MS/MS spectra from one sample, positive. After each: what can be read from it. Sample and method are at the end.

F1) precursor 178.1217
178.123 100% C11H16NO+ (precursor) | 161.132 2% | 159.117 1% | 147.044 1% | 145.028 2% | 135.117 1% | 133.101 2% | 121.101 1% | 120.052 5% | 119.086 2% C9H11+ | 119.049 48% C8H7O+ | 107.086 1% | 105.070 2% | 93.070 1% | 91.054 13% C7H7+ | 81.070 1% | 59.073 2% | 58.066 20% C3H8N+
Result: Ion formula C11H16NO+; adduct and structure open. Likely class: Benzene and substituted derivatives. Retention 3.9 min.
Candidates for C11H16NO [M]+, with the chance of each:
- (3-formylphenyl)methyl-trimethylazanium, C[N+](C)(C)Cc1cccc(C=O)c1 0.34
- (2-formylphenyl)methyl-trimethylazanium, C[N+](C)(C)Cc1ccccc1C=O 0.27
- trimethyl(phenacyl)azanium, C[N+](C)(C)CC(=O)c1ccccc1 0.16
- (4-formylphenyl)methyl-trimethylazanium, C[N+](C)(C)Cc1ccc(C=O)cc1 0.04
- something else 0.19

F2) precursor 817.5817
374.277 11% | 373.274 49% C24H37O3+ | 356.267 22% | 355.263 100% C24H35O2+ | 337.252 19% C24H33O+ | 319.242 5% C24H31+ | 213.164 5% C16H21+ | 207.138 5% C13H19O2+ | 199.148 4% C15H19+ | 175.148 5% C13H19+ | 173.133 8% C13H17+ | 161.133 12% C12H17+ | 159.117 19% C12H15+ | 147.117 9% C11H15+ | 145.101 5% C11H13+ | 135.117 6% C10H15+ | 109.101 6% C8H13+ | 81.070 6% C6H9+
Result: Ion formula C48H81O10+; adduct and structure open. Likely class: Steroids and steroid derivatives. Retention 4.0 min.
Candidates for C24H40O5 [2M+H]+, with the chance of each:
- Muricholic acid, CC(CCC(=O)O)C1CCC2C3C(O)C(O)C4CC(O)CCC4(C)C3CCC12C 0.30
- something else 0.70

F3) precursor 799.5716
374.277 14% | 373.274 48% C24H37O3+ | 356.266 28% | 355.263 100% C24H35O2+ | 354.253 6% | 353.247 6% C24H33O2+ | 337.252 15% C24H33O+ | 213.163 7% C16H21+ | 173.132 6% C13H17+ | 161.133 10% C12H17+ | 159.117 14% C12H15+ | 147.117 8% C11H15+ | 145.101 5% C11H13+ | 135.117 6% C10H15+ | 133.102 6% | 121.101 6% | 95.085 6% C7H11+ | 81.070 6% C6H9+
Result: Ion formula C48H79O9+; adduct and structure open. Another ion of the same compound would help confirm this. Retention 4.0 min.

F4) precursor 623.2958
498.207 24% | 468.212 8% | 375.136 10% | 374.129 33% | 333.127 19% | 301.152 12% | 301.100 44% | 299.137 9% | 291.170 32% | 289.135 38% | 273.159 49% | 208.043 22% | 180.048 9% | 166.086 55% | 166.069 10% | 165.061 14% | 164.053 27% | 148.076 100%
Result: Not annotated. Retention 4.0 min.

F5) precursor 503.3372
229.160 48% | 221.153 56% C14H21O2+ | 187.148 61% C14H19+ | 185.133 45% C14H17+ | 175.148 87% C13H19+ | 173.133 100% C13H17+ | 161.133 53% C12H17+ | 159.117 76% C12H15+ | 147.117 71% C11H15+ | 145.101 72% C11H13+ | 135.117 43% C10H15+ | 133.101 74% | 121.101 61% | 119.086 81% C9H11+ | 109.101 54% C8H13+ | 107.086 65% C8H11+ | 95.086 81% C7H11+ | 81.070 62% C6H9+
Result: Tentative: ilexgeninA (C30H46O6, [M+H]+), CC1CCC2(C(=O)O)CCC3(C)C(=CCC4C5(C)CCC(O)C(C)(C(=O)O)C5CCC43C)C2C1(C)O, or a close isomer. Compound class: Lipids and lipid-like molecules / Prenol lipids. Retention 4.0 min.

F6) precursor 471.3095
431.277 100% C26H39O5+ | 429.262 49% C26H37O5+ | 407.294 31% C28H39O2+ | 189.164 28% C14H21+ | 187.148 61% C14H19+ | 175.148 45% C13H19+ | 173.133 42% C13H17+ | 163.148 44% C12H19+ | 161.133 27% C12H17+ | 159.117 38% C12H15+ | 147.117 30% C11H15+ | 145.101 29% C11H13+ | 133.101 31% | 121.101 47% | 119.086 37% C9H11+ | 107.086 35% C8H11+ | 95.086 57% C7H11+ | 81.070 28% C6H9+
Result: Ion C29H43O5+, likely [M+H]+ of C29H42O5; structure open. Retention 4.0 min.

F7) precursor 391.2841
374.277 13% | 373.274 45% C24H37O3+ | 356.267 29% | 355.263 100% C24H35O2+ | 337.252 24% C24H33O+ | 213.164 11% C16H21+ | 199.148 13% C15H19+ | 173.132 14% C13H17+ | 161.132 15% C12H17+ | 159.117 54% C12H15+ | 147.117 15% C11H15+ | 145.101 18% C11H13+ | 135.117 11% C10H15+ | 133.101 21% | 107.085 11% C8H11+ | 105.070 22% C8H9+ | 95.086 12% C7H11+ | 81.070 14% C6H9+
Result: Ion formula C24H39O4+; adduct and structure open. Likely class: Steroids and steroid derivatives. Retention 4.1 min.

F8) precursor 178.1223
178.123 100% C11H16NO+ (precursor) | 161.132 1% | 147.044 1% | 145.028 3% | 133.101 1% | 120.052 4% | 119.086 1% | 119.049 46% C8H7O+ | 117.033 1% | 105.070 1% | 95.086 1% | 93.070 1% | 92.058 1% | 91.054 12% C7H7+ | 88.022 1% | 59.073 2% | 59.069 1% | 58.066 21% C3H8N+
Result: Ion formula C11H16NO+; adduct and structure open. Likely class: Benzene and substituted derivatives. Retention 4.1 min.
Candidates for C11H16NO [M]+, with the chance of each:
- (3-formylphenyl)methyl-trimethylazanium, C[N+](C)(C)Cc1cccc(C=O)c1 0.34
- (2-formylphenyl)methyl-trimethylazanium, C[N+](C)(C)Cc1ccccc1C=O 0.27
- trimethyl(phenacyl)azanium, C[N+](C)(C)CC(=O)c1ccccc1 0.16
- (4-formylphenyl)methyl-trimethylazanium, C[N+](C)(C)Cc1ccc(C=O)cc1 0.04
- something else 0.19

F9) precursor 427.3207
247.169 56% C16H23O2+ | 187.148 54% C14H19+ | 175.148 71% C13H19+ | 173.132 59% C13H17+ | 171.117 83% C13H15+ | 161.133 79% C12H17+ | 159.117 60% C12H15+ | 149.132 50% C11H17+ | 147.117 64% C11H15+ | 145.101 51% C11H13+ | 133.101 56% | 121.101 64% | 119.085 62% C9H11+ | 107.085 100% C8H11+ | 105.070 49% C8H9+ | 95.085 92% C7H11+ | 93.070 45% C7H9+ | 81.070 62% C6H9+
Result: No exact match. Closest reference: 9-acetyl-17-hydroxy-10,14-dimethyl-20-oxahexacyclo[11.9.0.0<2,10>.0<4,9>.0<14, 19>.0<19,21>]docosane, CC(=O)C12CCCCC1CC1C3CC4OC45CC(O)CCC5(C)C3CCC12C ([M+H-H2O]+ 369.2788), shifted by +58.0419 (+C3H6O). That gives C28H43O3+. Treat the relationship as a lead only. Retention 4.1 min.

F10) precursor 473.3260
427.321 29% | 233.154 28% C15H21O2+ | 217.159 28% C15H21O+ | 199.148 35% C15H19+ | 191.143 34% C13H19O+ | 187.148 54% C14H19+ | 185.132 44% C14H17+ | 175.148 32% C13H19+ | 173.133 43% C13H17+ | 161.132 31% C12H17+ | 159.117 35% C12H15+ | 149.096 100% C10H13O+ | 147.117 27% C11H15+ | 145.101 35% C11H13+ | 135.117 34% C10H15+ | 119.086 36% C9H11+ | 107.085 29% C8H11+ | 95.086 35% C7H11+
Result: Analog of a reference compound (C=C(C)C1CCC2(C(=O)O)CCC3(C)C(CCC4C5(C)CCC(=O)C(C)(C)C5C(O)CC43C)C12); mass difference +1.9793, +O -CH2. Ion C29H45O5+, neutral C29H44O5. The link is tentative. Retention 4.2 min.

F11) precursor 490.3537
473.326 60% C29H45O5+ | 427.321 47% C28H43O3+ | 409.310 34% C28H41O2+ | 233.154 29% C15H21O2+ | 217.159 26% C15H21O+ | 199.148 24% C15H19+ | 191.143 33% C13H19O+ | 187.148 48% C14H19+ | 185.133 29% C14H17+ | 175.148 36% C13H19+ | 173.132 38% C13H17+ | 161.133 35% C12H17+ | 159.117 27% C12H15+ | 149.096 100% C10H13O+ | 145.101 27% C11H13+ | 135.117 31% C10H15+ | 119.086 27% C9H11+ | 95.086 27% C7H11+
Result: Ion C29H48NO5+, likely [M+NH4]+ of C29H44O5; structure open. Retention 4.3 min.

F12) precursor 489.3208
453.299 45% C29H41O4+ | 407.294 62% C28H39O2+ | 357.279 84% C24H37O2+ | 233.154 54% C15H21O2+ | 187.148 100% C14H19+ | 185.132 48% C14H17+ | 175.148 62% C13H19+ | 173.132 91% C13H17+ | 161.133 76% C12H17+ | 159.117 69% C12H15+ | 147.117 64% C11H15+ | 145.101 57% C11H13+ | 133.101 49% | 121.101 69% | 119.086 62% C9H11+ | 109.101 52% C8H13+ | 107.086 65% C8H11+ | 95.086 61% C7H11+
Result: Ion C29H45O6+, likely [M+H]+ of C29H44O6; structure open. Retention 4.3 min.
Candidates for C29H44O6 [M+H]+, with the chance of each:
- CC1(C)CCC2(C(=O)O)CCC3=C(CCC4C3(C)CCC3C4(C)CC(O)C(O)C3(C)C(=O)O)C2C1 0.16
- something else 0.84

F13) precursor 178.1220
178.123 100% C11H16NO+ (precursor) | 161.132 1% | 150.027 1% | 149.023 10% | 147.044 1% | 145.028 1% | 121.101 1% | 120.052 5% | 119.086 1% | 119.049 47% C8H7O+ | 107.085 1% | 95.086 1% | 92.058 1% | 91.054 12% C7H7+ | 88.022 1% | 59.073 2% | 59.069 1% | 58.066 20% C3H8N+
Result: Ion formula C11H16NO+; adduct and structure open. Likely class: Benzene and substituted derivatives. Retention 4.3 min.
Candidates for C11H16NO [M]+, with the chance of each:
- (3-formylphenyl)methyl-trimethylazanium, C[N+](C)(C)Cc1cccc(C=O)c1 0.34
- (2-formylphenyl)methyl-trimethylazanium, C[N+](C)(C)Cc1ccccc1C=O 0.27
- trimethyl(phenacyl)azanium, C[N+](C)(C)CC(=O)c1ccccc1 0.16
- (4-formylphenyl)methyl-trimethylazanium, C[N+](C)(C)Cc1ccc(C=O)cc1 0.04
- something else 0.19

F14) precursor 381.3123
381.313 88% C22H41N2O3+ (precursor) | 364.305 30% | 363.301 100% C22H39N2O2+ | 346.275 35% C22H36NO2+ | 269.190 18% | 159.117 15% C12H15+ | 135.117 16% C10H15+ | 126.091 33% C7H12NO+ | 121.101 20% | 119.085 15% C9H11+ | 109.101 25% C8H13+ | 107.085 17% C8H11+ | 95.086 30% C7H11+ | 93.070 17% C7H9+ | 81.070 25% C6H9+ | 72.081 50% C4H10N+ | 70.066 16% C4H8N+ | 69.070 21% C5H9+
Result: Ion formula C22H41N2O3+; adduct and structure open. Retention 4.4 min.

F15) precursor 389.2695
389.271 37% C24H37O4+ (precursor) | 372.261 29% | 371.258 86% C24H35O3+ | 354.250 35% | 353.247 100% C24H33O2+ | 335.237 41% C24H31O+ | 159.117 36% C12H15+ | 157.101 35% C12H13+ | 147.117 29% C11H15+ | 145.101 28% C11H13+ | 133.101 23% | 121.101 27% | 119.085 24% C9H11+ | 109.101 25% C8H13+ | 107.086 35% C8H11+ | 95.086 37% C7H11+ | 93.070 24% C7H9+ | 81.070 36% C6H9+
Result: Ion formula C24H37O4+; adduct and structure open. Likely class: Steroids and steroid derivatives. May be an in-source fragment. Retention 4.4 min.

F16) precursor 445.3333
427.325 28% | 175.148 27% C13H19+ | 173.132 63% C13H17+ | 163.148 29% C12H19+ | 161.133 42% C12H17+ | 159.117 45% C12H15+ | 147.117 33% C11H15+ | 145.101 29% C11H13+ | 135.081 26% C9H11O+ | 133.101 47% | 133.065 30% C9H9O+ | 121.101 35% | 119.086 100% C9H11+ | 109.101 38% C8H13+ | 107.086 45% C8H11+ | 105.070 25% C8H9+ | 95.086 49% C7H11+ | 81.070 37% C6H9+
Result: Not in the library, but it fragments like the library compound (CC(C(O)C=CC(C)(C)O)C1CCC2(C)C3C(=O)C=C4C(CCC(O)C4(C)C)C3(C)CCC12C) offset by -28.0313 = -C2H4. That gives C28H44O4 ([M+H]+). The link is tentative. Retention 4.4 min.

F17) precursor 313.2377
295.226 74% C18H31O3+ | 277.216 100% C18H29O2+ | 149.132 36% C11H17+ | 147.117 42% C11H15+ | 139.111 38% C9H15O+ | 135.117 64% C10H15+ | 133.101 48% | 121.101 93% | 109.101 65% C8H13+ | 107.086 72% C8H11+ | 97.101 36% C7H13+ | 95.086 69% C7H11+ | 93.070 73% C7H9+ | 83.086 54% C6H11+ | 81.070 91% C6H9+ | 79.054 35% C6H7+ | 69.070 43% C5H9+ | 67.055 76% C5H7+
Result: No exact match. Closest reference: FA 18:2;O3 ([M+H-H2O]+ 311.2217), shifted by +2.0157 (+H2). That gives C18H33O4+. Suggests two more hydrogens (a reduced form). The link is tentative. Retention 4.4 min.

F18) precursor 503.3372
485.327 56% C30H45O5+ | 467.316 73% C30H43O4+ | 247.169 58% C16H23O2+ | 199.148 48% C15H19+ | 187.148 80% C14H19+ | 175.148 99% C13H19+ | 173.132 91% C13H17+ | 161.133 60% C12H17+ | 159.117 90% C12H15+ | 147.117 88% C11H15+ | 145.101 84% C11H13+ | 133.101 66% | 121.101 75% | 119.086 64% C9H11+ | 109.101 55% C8H13+ | 107.086 69% C8H11+ | 95.086 100% C7H11+ | 81.070 49% C6H9+
Result: Formula C30H46O6, ion [M+H]+. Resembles ilexgeninA (CC1CCC2(C(=O)O)CCC3(C)C(=CCC4C5(C)CCC(O)C(C)(C(=O)O)C5CCC43C)C2C1(C)O) but not peak for peak; possibly an isomer. Belongs to Prenol lipids. Retention 4.5 min.

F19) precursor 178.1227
178.123 100% C11H16NO+ (precursor) | 161.133 1% | 145.028 1% | 121.101 1% | 120.052 3% | 119.086 1% | 119.049 44% C8H7O+ | 107.086 1% | 105.070 1% | 92.058 1% | 91.054 11% C7H7+ | 88.022 1% | 81.070 1% | 59.073 1% | 59.069 1% | 58.066 19% C3H8N+
Result: Ion formula C11H16NO+; adduct and structure open. Likely class: Benzene and substituted derivatives. Retention 4.5 min.
Candidates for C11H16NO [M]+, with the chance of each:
- (3-formylphenyl)methyl-trimethylazanium, C[N+](C)(C)Cc1cccc(C=O)c1 0.34
- (2-formylphenyl)methyl-trimethylazanium, C[N+](C)(C)Cc1ccccc1C=O 0.27
- trimethyl(phenacyl)azanium, C[N+](C)(C)CC(=O)c1ccccc1 0.16
- (4-formylphenyl)methyl-trimethylazanium, C[N+](C)(C)Cc1ccc(C=O)cc1 0.04
- something else 0.19

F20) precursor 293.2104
293.211 86% C18H29O3+ (precursor) | 275.200 100% C18H27O2+ | 151.112 39% C10H15O+ | 149.096 42% C10H13O+ | 133.101 25% | 121.101 34% | 119.086 30% C9H11+ | 109.101 32% C8H13+ | 107.085 49% C8H11+ | 105.070 32% C8H9+ | 95.086 51% C7H11+ | 95.049 34% C6H7O+ | 93.070 36% C7H9+ | 91.054 27% C7H7+ | 83.086 27% C6H11+ | 81.070 57% C6H9+ | 79.054 37% C6H7+ | 67.055 48% C5H7+
Result: Ion formula C18H29O3+; adduct and structure open. Likely class: Fatty Acyls. Retention 4.5 min.

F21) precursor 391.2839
374.277 18% | 373.274 58% C24H37O3+ | 356.266 30% | 355.263 100% C24H35O2+ | 337.252 38% C24H33O+ | 328.271 18% | 327.268 63% C23H35O+ | 309.257 51% C23H33+ | 215.180 32% C16H23+ | 201.164 18% C15H21+ | 199.148 18% C15H19+ | 161.133 34% C12H17+ | 159.117 22% C12H15+ | 147.117 34% C11H15+ | 145.101 19% C11H13+ | 135.117 16% C10H15+ | 121.101 17% | 107.085 16% C8H11+
Result: 12-Ketolithocholic acid, C24H38O4, [M+H]+, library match (level 2). SMILES CC(CCC(=O)O)C1CCC2C3CCC4CC(O)CCC4(C)C3CC(=O)C12C. Compound class: Lipids and lipid-like molecules > Steroids and steroid derivatives. Retention 4.5 min.

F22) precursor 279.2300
279.231 45% C18H31O2+ (precursor) | 261.222 19% C18H29O+ | 225.133 35% | 147.117 19% C11H15+ | 135.117 27% C10H15+ | 127.112 29% C8H15O+ | 121.101 38% | 119.085 17% C9H11+ | 109.101 52% C8H13+ | 107.086 33% C8H11+ | 95.086 95% C7H11+ | 93.070 36% C7H9+ | 83.086 23% C6H11+ | 81.070 100% C6H9+ | 79.054 22% C6H7+ | 69.070 25% C5H9+ | 67.055 68% C5H7+ | 57.070 48% C4H9+
Result: Ion formula C18H31O2+; adduct and structure open. Likely class: Fatty Acyls. Retention 4.6 min.

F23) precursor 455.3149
455.314 27% C29H43O4+ (precursor) | 189.164 31% C14H21+ | 187.148 36% C14H19+ | 185.132 28% C14H17+ | 177.164 100% C13H21+ | 173.133 33% C13H17+ | 159.117 38% C12H15+ | 149.132 39% C11H17+ | 149.096 47% | 147.117 26% C11H15+ | 145.101 28% C11H13+ | 135.117 36% C10H15+ | 121.101 63% | 119.086 35% C9H11+ | 109.101 34% C8H13+ | 107.085 34% C8H11+ | 95.086 57% C7H11+ | 81.070 28% C6H9+
Result: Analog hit: Asiatic Acid | CC1CCC2(C(=O)O)CCC3(C)C(=CCC4C5(C)CC(O)C(O)C(C)(CO)C5CCC43C)C2C1C | [M+H-H2O]+ | delta -16.0313 | -CH4. Ion formula C29H43O4+. The scaffold is a hypothesis. Retention 4.6 min.

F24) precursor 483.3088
437.306 28% C29H41O3+ | 231.138 28% C15H19O2+ | 203.143 45% C14H19O+ | 189.127 30% C13H17O+ | 187.148 37% C14H19+ | 185.132 46% C14H17+ | 175.148 38% C13H19+ | 173.133 37% C13H17+ | 171.117 28% C13H15+ | 161.133 50% C12H17+ | 159.117 100% C12H15+ | 147.117 35% C11H15+ | 145.101 39% C11H13+ | 133.101 29% | 121.101 36% | 119.086 36% C9H11+ | 107.086 28% C8H11+ | 95.086 57% C7H11+
Result: Ion formula C30H43O5+; adduct and structure open. Retention 4.7 min.

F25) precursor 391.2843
373.273 26% C24H37O3+ | 356.266 17% | 355.263 57% C24H35O2+ | 337.252 22% C24H33O+ | 310.260 30% | 309.257 100% C23H33+ | 215.179 15% C16H23+ | 213.164 11% C16H21+ | 201.163 12% C15H21+ | 199.148 14% C15H19+ | 159.117 10% C12H15+ | 149.132 27% C11H17+ | 147.117 12% C11H15+ | 145.101 68% C11H13+ | 109.101 11% C8H13+ | 107.085 11% C8H11+ | 95.085 10% C7H11+ | 81.070 10% C6H9+
Result: Neutral formula C24H38O4 ([M+H]+); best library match 12-Ketolithocholic acid, SMILES CC(CCC(=O)O)C1CCC2C3CCC4CC(O)CCC4(C)C3CC(=O)C12C. Belongs to Lipids and lipid-like molecules > Steroids and steroid derivatives. Retention 4.7 min.

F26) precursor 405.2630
370.246 13% | 369.242 42% C24H33O3+ | 352.235 31% | 351.232 100% C24H31O2+ | 341.247 12% C23H33O2+ | 334.225 13% | 333.221 44% C24H29O+ | 215.144 10% C15H19O+ | 201.128 11% C14H17O+ | 175.112 13% C12H15O+ | 147.117 11% C11H15+ | 145.101 12% C11H13+ | 123.080 14% C8H11O+ | 119.086 12% C9H11+ | 109.101 12% C8H13+ | 107.086 10% C8H11+ | 95.086 20% C7H11+ | 81.070 14% C6H9+
Result: Ion C24H37O5+, likely [M+H]+ of C24H36O5; structure open. Likely class: Steroids and steroid derivatives. Retention 4.7 min.
Candidates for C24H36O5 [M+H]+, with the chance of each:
- 6,7-diketolithocholic acid, CC(CCC(=O)O)C1CCC2C3C(=O)C(=O)C4CC(O)CCC4(C)C3CCC12C 0.07
- 2beta,3beta-Dihydroxy-6-oxo-5alpha-chol-7-en-24-oic acid, CC(CCC(=O)O)C1CCC2C3=CC(=O)C4CC(O)C(O)CC4(C)C3CCC21C 0.04
- something else 0.89

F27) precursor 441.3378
423.326 45% C29H43O2+ | 187.148 44% C14H19+ | 175.148 56% C13H19+ | 173.132 45% C13H17+ | 163.148 49% C12H19+ | 161.133 42% C12H17+ | 159.117 48% C12H15+ | 149.096 47% | 147.117 46% C11H15+ | 135.117 37% C10H15+ | 133.101 50% | 121.101 54% | 119.086 50% C9H11+ | 109.101 51% C8H13+ | 107.086 59% C8H11+ | 95.086 100% C7H11+ | 93.070 39% C7H9+ | 81.070 55% C6H9+
Result: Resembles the [M+H-H2O]+ spectrum of Asiatic Acid (CC1CCC2(C(=O)O)CCC3(C)C(=CCC4C5(C)CC(O)C(O)C(C)(CO)C5CCC43C)C2C1C, m/z 471.3469); the precursor differs by -CH2O. That gives C29H45O3+. The formula is firmer than the structure. Retention 4.8 min.

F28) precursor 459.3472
459.352 41% C29H47O4+ (precursor) | 441.337 62% | 383.294 39% | 217.159 32% C15H21O+ | 199.148 39% C15H19+ | 191.143 32% C13H19O+ | 175.148 37% C13H19+ | 173.133 56% C13H17+ | 161.133 35% C12H17+ | 159.117 65% C12H15+ | 149.096 39% C10H13O+ | 147.117 41% C11H15+ | 145.101 31% C11H13+ | 135.117 32% C10H15+ | 119.085 37% C9H11+ | 107.085 36% C8H11+ | 97.065 100% C6H9O+ | 95.086 46% C7H11+
Result: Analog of Alisol B 23-acetate (CC(=O)OC(CC(C)C1=C2CC(O)C3C4(C)CCC(=O)C(C)(C)C4CCC3(C)C2(C)CC1)C1OC1(C)C); mass difference -56.0262, -C3H4O. Likely C29H46O4, observed as [M+H]+. The scaffold is a hypothesis. Retention 4.8 min.

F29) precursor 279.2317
279.232 53% C18H31O2+ (precursor) | 261.221 18% C18H29O+ | 161.133 16% C12H17+ | 147.117 17% C11H15+ | 135.117 35% C10H15+ | 133.101 14% | 123.117 27% C9H15+ | 121.101 43% | 109.101 46% C8H13+ | 107.086 20% C8H11+ | 97.101 15% C7H13+ | 95.086 92% C7H11+ | 93.070 28% C7H9+ | 83.086 24% C6H11+ | 81.070 100% C6H9+ | 79.054 15% C6H7+ | 69.070 19% C5H9+ | 67.055 70% C5H7+
Result: Ion formula C18H31O2+; adduct and structure open. Likely class: Fatty Acyls. Retention 4.8 min.

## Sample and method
Source: Mus musculus
Instrument: Q Exactive
Preparation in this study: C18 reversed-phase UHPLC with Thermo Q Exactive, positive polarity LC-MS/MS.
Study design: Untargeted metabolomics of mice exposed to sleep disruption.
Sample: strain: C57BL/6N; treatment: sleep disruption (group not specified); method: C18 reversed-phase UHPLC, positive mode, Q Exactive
Study: ONR MouseStudy
MassIVE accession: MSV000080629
